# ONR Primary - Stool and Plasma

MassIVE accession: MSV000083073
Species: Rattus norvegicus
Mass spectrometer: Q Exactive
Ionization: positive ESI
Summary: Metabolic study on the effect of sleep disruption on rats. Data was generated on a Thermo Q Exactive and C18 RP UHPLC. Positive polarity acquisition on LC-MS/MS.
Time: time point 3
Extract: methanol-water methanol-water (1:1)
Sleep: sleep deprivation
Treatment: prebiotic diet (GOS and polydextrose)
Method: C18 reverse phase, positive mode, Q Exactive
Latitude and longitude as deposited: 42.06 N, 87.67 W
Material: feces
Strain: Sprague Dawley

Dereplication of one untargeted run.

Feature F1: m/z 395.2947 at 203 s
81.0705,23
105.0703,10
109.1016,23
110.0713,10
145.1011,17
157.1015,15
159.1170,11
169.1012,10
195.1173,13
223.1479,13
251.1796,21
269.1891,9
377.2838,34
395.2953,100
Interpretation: Ion formula C27H39O2+; adduct and structure open. Class: Steroids and steroid derivatives.
Peak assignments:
81.0705 C6H9+
105.0703 C8H9+
109.1016 C8H13+
145.1011 C11H13+
157.1015 C12H13+
159.1170 C12H15+
169.1012 C13H13+
195.1173 C15H15+
223.1479 C17H19+
251.1796 C19H23+
377.2838 C27H37O+
395.2953 precursor

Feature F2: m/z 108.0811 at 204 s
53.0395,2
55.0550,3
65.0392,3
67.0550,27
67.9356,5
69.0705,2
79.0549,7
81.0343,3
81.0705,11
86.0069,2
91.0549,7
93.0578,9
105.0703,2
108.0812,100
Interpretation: Ion formula C7H10N+; adduct and structure open.
Peak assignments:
53.0395 C4H5+
55.0550 C4H7+
65.0392 C5H5+
67.0550 C5H7+
69.0705 C5H9+
79.0549 C6H7+
81.0705 C6H9+
91.0549 C7H7+
93.0578 C6H7N+•
108.0812 precursor

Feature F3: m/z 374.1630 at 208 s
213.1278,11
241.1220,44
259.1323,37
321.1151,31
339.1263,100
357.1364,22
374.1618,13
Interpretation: C17H28NO6S+; most likely C17H24O6S as [M+NH4]+. No structure assigned.
Peak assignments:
213.1278 C15H17O+
241.1220 C16H17O2+
321.1151 C17H21O4S+
339.1263 C17H23O5S+
357.1364 C17H25O6S+
374.1618 precursor

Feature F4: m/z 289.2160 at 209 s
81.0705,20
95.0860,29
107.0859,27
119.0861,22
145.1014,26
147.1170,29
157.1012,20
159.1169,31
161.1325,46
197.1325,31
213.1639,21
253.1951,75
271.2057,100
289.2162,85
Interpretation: C19H29O2+; most likely C19H28O2 as [M+H]+. No structure assigned. Class: Steroids and steroid derivatives.
Peak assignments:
81.0705 C6H9+
95.0860 C7H11+
107.0859 C8H11+
119.0861 C9H11+
145.1014 C11H13+
147.1170 C11H15+
157.1012 C12H13+
159.1169 C12H15+
161.1325 C12H17+
213.1639 C16H21+
253.1951 C19H25+
271.2057 C19H27O+
289.2162 precursor

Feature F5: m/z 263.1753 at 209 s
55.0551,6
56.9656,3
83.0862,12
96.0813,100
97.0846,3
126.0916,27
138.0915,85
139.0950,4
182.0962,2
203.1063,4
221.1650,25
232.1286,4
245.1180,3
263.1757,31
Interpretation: Ion formula probably C15H23N2O2+.
Peak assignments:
55.0551 C4H7+
83.0862 C6H11+
96.0813 C6H10N+
126.0916 C7H12NO+
138.0915 C8H12NO+
203.1063 C13H15O2+
221.1650 C13H21N2O+
263.1757 precursor

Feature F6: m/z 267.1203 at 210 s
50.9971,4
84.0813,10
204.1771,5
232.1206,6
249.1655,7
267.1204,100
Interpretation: Not annotated.

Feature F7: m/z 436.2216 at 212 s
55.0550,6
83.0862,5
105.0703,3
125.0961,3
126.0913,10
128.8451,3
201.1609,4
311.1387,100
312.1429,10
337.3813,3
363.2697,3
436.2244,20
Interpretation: Unknown.

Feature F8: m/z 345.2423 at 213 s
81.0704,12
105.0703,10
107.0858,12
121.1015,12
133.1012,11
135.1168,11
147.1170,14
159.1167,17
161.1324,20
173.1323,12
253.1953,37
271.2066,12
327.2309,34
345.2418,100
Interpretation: Ion formula C22H33O3+; adduct and structure open.
Peak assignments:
81.0704 C6H9+
105.0703 C8H9+
107.0858 C8H11+
121.1015 C9H13+
133.1012 C10H13+
135.1168 C10H15+
147.1170 C11H15+
159.1167 C12H15+
161.1324 C12H17+
173.1323 C13H17+
253.1953 C19H25+
271.2066 C19H27O+
345.2418 precursor
Candidates, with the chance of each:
Dinorhyocholic acid, CC(C(=O)O)C1CCC2C3C(O)C(O)C4CC(O)CCC4(C)C3CCC12C as [M+H-2H2O]+, p=0.17
CC1C(=O)OC2CC3C4CCC5CC6OC6CC5(C)C4CCC3(C)C21 as [M+H]+, p=0.09
CC1C(=O)OC2CC3C4CCC5CC(O)C(O)CC5(C)C4CCC3(C)C21 as [M+H-H2O]+, p=0.07
CC(C(=O)O)C1CCC2C3CC(=O)C45CC4CCC5(C)C3CCC12C as [M+H]+, p=0.04
CC1C(=O)OC2CC3C4CCC5CC(=O)CCC5(C)C4CCC3(C)C21 as [M+H]+, p=0.04
none of these, p=0.59

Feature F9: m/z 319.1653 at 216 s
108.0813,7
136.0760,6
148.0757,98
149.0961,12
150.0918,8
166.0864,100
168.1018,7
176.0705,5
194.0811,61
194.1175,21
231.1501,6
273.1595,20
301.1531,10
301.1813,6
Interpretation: C17H23N2O4+; most likely C17H22N2O4 as [M+H]+. No structure assigned.
Peak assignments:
108.0813 C7H10N+
136.0760 C8H10NO+
148.0757 C9H10NO+
149.0961 C10H13O+
150.0918 C9H12NO+
166.0864 C9H12NO2+
168.1018 C9H14NO2+
176.0705 C10H10NO2+
194.0811 C10H12NO3+
194.1175 C11H16NO2+
231.1501 C14H19N2O+
273.1595 C16H21N2O2+

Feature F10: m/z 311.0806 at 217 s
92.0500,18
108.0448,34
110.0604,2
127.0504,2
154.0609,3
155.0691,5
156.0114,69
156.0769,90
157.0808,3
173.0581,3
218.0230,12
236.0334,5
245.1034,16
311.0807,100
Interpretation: Level 2: Sulfadimethoxine | C12H14N4O4S | [M+H]+ | COc1cc(NS(=O)(=O)c2ccc(N)cc2)nc(OC)n1 Ambiguous: Sulfadoxine (COc1ncnc(NS(=O)(=O)c2ccc(N)cc2)c1OC) fits too. (Benzene and substituted derivatives).
Peak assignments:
92.0500 C6H6N+
108.0448 C6H6NO+
110.0604 C6H8NO+
127.0504 C5H7N2O2+
154.0609 C6H8N3O2+
156.0114 C6H6NO2S+
156.0769 C6H10N3O2+
218.0230 C6H8N3O4S+
245.1034 C12H13N4O2+
311.0807 precursor

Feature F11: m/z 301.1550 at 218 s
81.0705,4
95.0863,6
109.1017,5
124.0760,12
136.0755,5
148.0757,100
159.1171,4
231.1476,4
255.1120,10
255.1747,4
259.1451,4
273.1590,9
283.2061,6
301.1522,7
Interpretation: Ion formula C17H21N2O3+; adduct and structure open.
Peak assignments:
81.0705 C6H9+
95.0863 C7H11+
109.1017 C8H13+
124.0760 C7H10NO+
136.0755 C8H10NO+
148.0757 C9H10NO+
259.1451 C15H19N2O2+
301.1522 precursor

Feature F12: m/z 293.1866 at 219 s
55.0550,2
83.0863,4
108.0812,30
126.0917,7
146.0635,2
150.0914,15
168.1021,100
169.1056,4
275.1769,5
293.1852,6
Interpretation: Ion formula C16H25N2O3+; adduct and structure open.
Peak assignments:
108.0812 C7H10N+
126.0917 C7H12NO+
150.0914 C9H12NO+
168.1021 C9H14NO2+
275.1769 C16H23N2O2+
293.1852 precursor

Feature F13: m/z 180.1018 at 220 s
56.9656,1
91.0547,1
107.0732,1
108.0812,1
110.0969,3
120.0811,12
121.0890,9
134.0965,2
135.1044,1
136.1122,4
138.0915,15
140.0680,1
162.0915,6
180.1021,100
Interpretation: Ion formula C10H14NO2+; adduct and structure open.
Peak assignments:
108.0812 C7H10N+
110.0969 C7H12N+
120.0811 C8H10N+
121.0890 C8H11N+•
134.0965 C9H12N+
136.1122 C9H14N+
138.0915 C8H12NO+
162.0915 C10H12NO+
180.1021 precursor

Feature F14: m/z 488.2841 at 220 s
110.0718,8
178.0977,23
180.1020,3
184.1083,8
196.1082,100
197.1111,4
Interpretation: Unknown.

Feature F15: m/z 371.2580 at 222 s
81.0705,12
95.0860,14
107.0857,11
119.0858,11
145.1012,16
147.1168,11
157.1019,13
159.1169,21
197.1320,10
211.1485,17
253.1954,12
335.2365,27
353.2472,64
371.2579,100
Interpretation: Ion formula C24H35O3+; adduct and structure open. Class: Steroids and steroid derivatives.
Peak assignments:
81.0705 C6H9+
95.0860 C7H11+
107.0857 C8H11+
119.0858 C9H11+
145.1012 C11H13+
147.1168 C11H15+
157.1019 C12H13+
159.1169 C12H15+
197.1320 C15H17+
211.1485 C16H19+
253.1954 C19H25+
335.2365 C24H31O+
353.2472 C24H33O2+
371.2579 precursor

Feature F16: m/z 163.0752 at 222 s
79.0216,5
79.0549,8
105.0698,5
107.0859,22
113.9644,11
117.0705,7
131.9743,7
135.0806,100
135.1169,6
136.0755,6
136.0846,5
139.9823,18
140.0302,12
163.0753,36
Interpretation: Ion formula C10H11O2+; adduct and structure open.
Peak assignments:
79.0549 C6H7+
105.0698 C8H9+
107.0859 C8H11+
117.0705 C9H9+
135.0806 C9H11O+
163.0753 precursor

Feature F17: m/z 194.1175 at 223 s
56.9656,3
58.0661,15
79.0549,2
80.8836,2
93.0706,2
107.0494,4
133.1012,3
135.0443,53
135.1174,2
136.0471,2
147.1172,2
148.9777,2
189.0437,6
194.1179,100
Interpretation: Ion formula C11H16NO2+; adduct and structure open.
Peak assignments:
58.0661 C3H8N+
107.0494 C7H7O+
133.1012 C10H13+
135.0443 C8H7O2+
194.1179 precursor
Candidates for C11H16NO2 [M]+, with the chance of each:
(4-carboxyphenyl)methyl-trimethylazanium, C[N+](C)(C)Cc1ccc(C(=O)O)cc1, p=0.30
none of these, p=0.70

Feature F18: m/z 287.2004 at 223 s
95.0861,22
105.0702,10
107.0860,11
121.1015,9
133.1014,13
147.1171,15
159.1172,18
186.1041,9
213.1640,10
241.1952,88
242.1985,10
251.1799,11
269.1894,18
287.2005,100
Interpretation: Ion formula C19H27O2+; adduct and structure open.
Peak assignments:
95.0861 C7H11+
105.0702 C8H9+
107.0860 C8H11+
121.1015 C9H13+
133.1014 C10H13+
147.1171 C11H15+
159.1172 C12H15+
186.1041 C13H14O+•
213.1640 C16H21+
241.1952 C18H25+
251.1799 C19H23+
287.2005 precursor

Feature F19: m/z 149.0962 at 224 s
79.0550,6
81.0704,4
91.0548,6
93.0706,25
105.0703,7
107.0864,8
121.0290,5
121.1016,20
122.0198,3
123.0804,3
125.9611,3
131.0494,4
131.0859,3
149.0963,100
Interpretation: Ion formula C10H13O+; adduct and structure open.
Peak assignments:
79.0550 C6H7+
81.0704 C6H9+
91.0548 C7H7+
93.0706 C7H9+
105.0703 C8H9+
107.0864 C8H11+
121.1016 C9H13+
123.0804 C8H11O+
131.0859 C10H11+
149.0963 precursor

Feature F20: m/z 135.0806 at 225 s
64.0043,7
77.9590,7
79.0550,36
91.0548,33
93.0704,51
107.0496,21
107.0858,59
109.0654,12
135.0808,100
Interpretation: Ion formula C9H11O+; adduct and structure open.
Peak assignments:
79.0550 C6H7+
91.0548 C7H7+
93.0704 C7H9+
107.0496 C7H7O+
107.0858 C8H11+
109.0654 C7H9O+
135.0808 precursor

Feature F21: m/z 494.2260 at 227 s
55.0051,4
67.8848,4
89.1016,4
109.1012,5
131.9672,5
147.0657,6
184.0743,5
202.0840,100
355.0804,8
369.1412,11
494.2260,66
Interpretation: Unknown.

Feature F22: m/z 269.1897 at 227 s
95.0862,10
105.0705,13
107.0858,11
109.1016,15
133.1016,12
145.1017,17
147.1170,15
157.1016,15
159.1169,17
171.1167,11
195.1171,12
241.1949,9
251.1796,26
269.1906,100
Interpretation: Ion formula C19H25O+; adduct and structure open.
Peak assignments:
95.0862 C7H11+
105.0705 C8H9+
107.0858 C8H11+
109.1016 C8H13+
133.1016 C10H13+
145.1017 C11H13+
147.1170 C11H15+
157.1016 C12H13+
159.1169 C12H15+
171.1167 C13H15+
195.1171 C15H15+
241.1949 C18H25+
251.1796 C19H23+
269.1906 precursor

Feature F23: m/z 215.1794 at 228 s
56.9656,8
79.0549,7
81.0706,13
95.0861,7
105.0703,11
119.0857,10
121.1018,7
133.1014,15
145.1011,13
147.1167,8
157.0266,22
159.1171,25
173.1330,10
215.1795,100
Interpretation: Ion formula C16H23+; adduct and structure open.
Peak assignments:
79.0549 C6H7+
81.0706 C6H9+
95.0861 C7H11+
105.0703 C8H9+
119.0857 C9H11+
121.1018 C9H13+
133.1014 C10H13+
145.1011 C11H13+
147.1167 C11H15+
159.1171 C12H15+
173.1330 C13H17+
215.1795 precursor

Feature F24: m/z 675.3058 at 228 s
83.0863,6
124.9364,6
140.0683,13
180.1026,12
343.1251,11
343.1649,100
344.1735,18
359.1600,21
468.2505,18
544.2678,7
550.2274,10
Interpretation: Unassigned.

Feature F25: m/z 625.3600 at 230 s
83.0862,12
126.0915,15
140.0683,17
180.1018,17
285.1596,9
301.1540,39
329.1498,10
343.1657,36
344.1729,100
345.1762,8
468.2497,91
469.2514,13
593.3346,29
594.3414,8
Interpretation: C34H49N4O7+; most likely C34H48N4O7 as [M+H]+. No structure assigned. Class: Tetrapyrroles and derivatives.
Peak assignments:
83.0862 C6H11+
126.0915 C7H12NO+
180.1018 C10H14NO2+
285.1596 C17H21N2O2+
329.1498 C18H21N2O4+
343.1657 C19H23N2O4+
344.1729 C19H24N2O4+•
468.2497 C26H34N3O5+
593.3346 C33H45N4O6+

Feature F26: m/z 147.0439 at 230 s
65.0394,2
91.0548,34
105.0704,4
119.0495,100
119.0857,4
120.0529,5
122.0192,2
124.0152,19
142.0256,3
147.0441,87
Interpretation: Ion formula C9H7O2+; adduct and structure open.
Peak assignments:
91.0548 C7H7+
119.0495 C8H7O+
147.0441 precursor

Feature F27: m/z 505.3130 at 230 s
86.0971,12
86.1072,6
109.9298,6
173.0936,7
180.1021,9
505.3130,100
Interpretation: No confident match or formula.

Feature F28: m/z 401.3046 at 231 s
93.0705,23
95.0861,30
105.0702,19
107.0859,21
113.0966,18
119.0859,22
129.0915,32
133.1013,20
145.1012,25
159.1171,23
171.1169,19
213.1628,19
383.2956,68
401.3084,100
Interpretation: Ion formula C26H41O3+; adduct and structure open. Class: Steroids and steroid derivatives.
Peak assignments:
93.0705 C7H9+
95.0861 C7H11+
105.0702 C8H9+
107.0859 C8H11+
113.0966 C7H13O+
119.0859 C9H11+
129.0915 C7H13O2+
133.1013 C10H13+
145.1012 C11H13+
159.1171 C12H15+
171.1169 C13H15+
383.2956 C26H39O2+
401.3084 precursor

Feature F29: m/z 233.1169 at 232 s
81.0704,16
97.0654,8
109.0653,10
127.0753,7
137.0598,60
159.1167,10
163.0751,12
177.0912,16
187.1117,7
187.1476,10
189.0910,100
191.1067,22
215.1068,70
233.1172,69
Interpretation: Ion formula C14H17O3+; adduct and structure open.
Peak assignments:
81.0704 C6H9+
97.0654 C6H9O+
109.0653 C7H9O+
127.0753 C7H11O2+
137.0598 C8H9O2+
159.1167 C12H15+
163.0751 C10H11O2+
177.0912 C11H13O2+
187.1117 C13H15O+
189.0910 C12H13O2+
191.1067 C12H15O2+
215.1068 C14H15O2+
233.1172 precursor

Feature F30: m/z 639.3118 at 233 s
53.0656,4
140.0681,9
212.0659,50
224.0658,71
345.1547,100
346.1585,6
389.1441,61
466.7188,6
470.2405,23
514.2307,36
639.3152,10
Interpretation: Unknown.
